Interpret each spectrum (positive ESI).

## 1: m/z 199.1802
74.0966:100[C4H12N+] 199.1801:38[C11H23N2O+ (precursor)] 100.0757:29[C5H10NO+ (loss of C6H13N)] 117.9593:23 91.0540:20[C7H7+] 83.0857:7[C6H11+] 135.9698:5 92.0579:5 158.1538:4[C9H20NO+ (loss of C2H3N)] 115.9638:4 111.9979:3
What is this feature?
Likely formula C11H22N2O ([M+H]+, ion C11H23N2O+). Likely class: Organic carbonic acids and derivatives. Estimated probability 0.95. RT = 8.7 min.
Ranked candidates for C11H22N2O [M+H]+: 3-cyclohexyl-1,1-diethylurea, CCN(CC)C(=O)NC1CCCCC1 0.38; other 0.62

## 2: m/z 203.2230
129.1386:100[C7H17N2+ (*CCCCNCCCN)] 112.1120:85 192.9099:19 112.0756:12 84.9598:11 100.0757:8 203.2223:8[C10H27N4+ (precursor)] 186.0579:8 84.0812:5[C5H10N+] 122.9876:5 120.9003:5 72.0809:4[C4H10N+] 58.0656:4[C3H8N+]
Annotation?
Putatively Spermine (C10H26N4, [M+H]+): NCCCNCCCCNCCCN. Class: Organonitrogen compounds. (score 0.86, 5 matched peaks). RT = 1.2 min

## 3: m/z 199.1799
74.0967:100[C4H12N+] 199.1805:34[C11H23N2O+ (precursor)] 100.0757:32[C5H10NO+ (loss of C6H13N)] 91.0542:12[C7H7+] 158.1541:6[C9H20NO+ (loss of C2H3N)] 92.0574:6 117.9592:5 83.0858:5[C6H11+]
Identity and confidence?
Likely formula C11H22N2O ([M+H]+, ion C11H23N2O+). Likely class: Organic carbonic acids and derivatives. Estimated probability 0.93. RT = 9.2 min.
Ranked candidates for C11H22N2O [M+H]+: 3-cyclohexyl-1,1-diethylurea, CCN(CC)C(=O)NC1CCCCC1 0.20; other 0.80

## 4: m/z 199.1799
74.0966:100[C4H12N+] 199.1800:25[C11H23N2O+ (precursor)] 100.0757:21[C5H10NO+ (loss of C6H13N)] 115.9639:19 117.9595:7 118.9778:5 148.8242:5 55.0124:4
What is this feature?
Likely formula C11H22N2O ([M+H]+, ion C11H23N2O+). Likely class: Organic carbonic acids and derivatives. Estimated probability 0.94. RT = 9.7 min.
Ranked candidates for C11H22N2O [M+H]+: 3-cyclohexyl-1,1-diethylurea, CCN(CC)C(=O)NC1CCCCC1 0.19; other 0.81

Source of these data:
Organism or sample type: Mus musculus
Instrument: Q Exactive
Study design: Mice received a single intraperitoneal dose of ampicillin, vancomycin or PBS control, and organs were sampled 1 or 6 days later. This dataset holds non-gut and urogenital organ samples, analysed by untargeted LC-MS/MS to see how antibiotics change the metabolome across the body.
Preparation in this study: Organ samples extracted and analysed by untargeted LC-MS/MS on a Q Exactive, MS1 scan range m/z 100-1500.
This injection: material: brain; sex: female
Study: ABX 3D Mouse Plates 22-28
